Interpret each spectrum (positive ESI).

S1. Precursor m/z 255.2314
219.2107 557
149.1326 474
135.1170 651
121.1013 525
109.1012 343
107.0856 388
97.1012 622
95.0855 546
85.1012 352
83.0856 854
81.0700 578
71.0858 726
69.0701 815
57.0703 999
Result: Composition C16H31O2+; not identified further. Likely class: Fatty Acyls. (p = 1.00). It comes off at 303 s.
Assigned peaks: 219.2107: C16H27+ loss of 2 H2O; 135.1170: C10H15+; 121.1013: C9H13+; 109.1012: C8H13+; 107.0856: C8H11+; 97.1012: C7H13+; 95.0855: C7H11+; 85.1012: C6H13+; 83.0856: C6H11+; 81.0700: C6H9+; 71.0858: C5H11+; 69.0701: C5H9+; 57.0703: C4H9+

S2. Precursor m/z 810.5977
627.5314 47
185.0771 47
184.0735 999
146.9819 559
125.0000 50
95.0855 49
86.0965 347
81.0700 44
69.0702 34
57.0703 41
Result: Ion C46H85NO8P+, likely [M+H]+ of C46H84NO8P; structure open. Likely class: Glycerophospholipids. (p = 0.90). It comes off at 305 s.
Assigned peaks: 627.5314: C41H71O4+; 184.0735: C5H15NO4P+; 125.0000: C2H6O4P+; 95.0855: C7H11+; 86.0965: C5H12N+; 81.0700: C6H9+; 57.0703: C4H9+

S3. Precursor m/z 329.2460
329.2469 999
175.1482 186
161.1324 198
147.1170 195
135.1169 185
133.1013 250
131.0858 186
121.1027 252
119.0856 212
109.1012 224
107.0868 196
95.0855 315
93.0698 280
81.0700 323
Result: Composition C22H33O2+; not identified further. Likely class: Fatty Acyls. (p = 1.00). It comes off at 305 s.
Assigned peaks: 329.2469: C22H33O2+ precursor; 175.1482: C13H19+; 161.1324: C12H17+; 147.1170: C11H15+; 135.1169: C10H15+; 133.1013: C10H13+; 131.0858: C10H11+; 119.0856: C9H11+; 109.1012: C8H13+; 95.0855: C7H11+; 93.0698: C7H9+; 81.0700: C6H9+

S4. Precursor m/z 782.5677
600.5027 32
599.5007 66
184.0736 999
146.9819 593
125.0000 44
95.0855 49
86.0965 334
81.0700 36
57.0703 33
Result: Composition C42H82NNaO8P+; not identified further. Likely class: Glycerophospholipids. (p = 0.95). It comes off at 306 s.
Assigned peaks: 146.9819: C2H5NaO4P+; 95.0855: C7H11+; 86.0965: C5H12N+

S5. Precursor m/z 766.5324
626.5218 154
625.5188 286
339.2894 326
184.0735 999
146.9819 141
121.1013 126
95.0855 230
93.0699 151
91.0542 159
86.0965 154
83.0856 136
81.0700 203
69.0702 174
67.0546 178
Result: Composition C43H77NO8P+; not identified further. (p = 0.98). It comes off at 306 s.
Assigned peaks: 625.5188: C41H69O4+; 339.2894: C21H39O3+; 184.0735: C5H15NO4P+; 121.1013: C9H13+; 95.0855: C7H11+; 93.0699: C7H9+; 91.0542: C7H7+; 86.0965: C5H12N+; 83.0856: C6H11+; 81.0700: C6H9+; 69.0702: C5H9+; 67.0546: C5H7+

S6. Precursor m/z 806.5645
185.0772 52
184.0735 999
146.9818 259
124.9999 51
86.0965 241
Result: Lipid PC 38:6 (C46H80NO8P, [M+H]+); chains and positions are not fixed. (p = 0.95). It comes off at 306 s.
Assigned peaks: 184.0735: C5H15NO4P+; 124.9999: C2H6O4P+; 86.0965: C5H12N+

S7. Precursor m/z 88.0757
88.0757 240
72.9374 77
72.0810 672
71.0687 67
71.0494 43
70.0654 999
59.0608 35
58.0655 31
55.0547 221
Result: Ion C4H10NO+, likely [M+H]+ of C4H9NO; structure open. (p = 0.97). It comes off at 308 s.
Assigned peaks: 88.0757: C4H10NO+ precursor; 71.0494: C4H7O+ loss of NH3; 70.0654: C4H8N+ loss of H2O
Candidates for C4H9NO [M+H]+, with the chance of each: 4-Aminobutanal, NCCCC=O: 0.13; none of these: 0.87

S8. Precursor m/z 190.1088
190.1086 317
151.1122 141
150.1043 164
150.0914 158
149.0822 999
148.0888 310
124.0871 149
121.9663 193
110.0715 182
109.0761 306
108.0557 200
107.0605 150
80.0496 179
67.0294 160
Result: Composition C9H12N5+; not identified further. (p = 0.94). It comes off at 309 s.
Assigned peaks: 190.1086: C9H12N5+ precursor; 149.0822: C7H9N4+ loss of C2H3N; 124.0871: C6H10N3+ loss of C3H2N2; 110.0715: C5H8N3+ loss of C4H4N2; 109.0761: C6H9N2+ loss of C3H3N3; 108.0557: C5H6N3+ loss of C4H6N2; 107.0605: C6H7N2+ loss of C3H5N3; 80.0496: C5H6N+; 67.0294: C3H3N2+

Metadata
Organism: Mus musculus
MS platform: Q-Exactive
Preparation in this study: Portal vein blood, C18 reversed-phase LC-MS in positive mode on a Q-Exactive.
Sample: medium: high-fat diet; genotype: LDLR knockout; method: C18 reversed-phase, positive mode, Q-Exactive; material: portal vein blood
Title: Mouse Blood Metabolites
Repository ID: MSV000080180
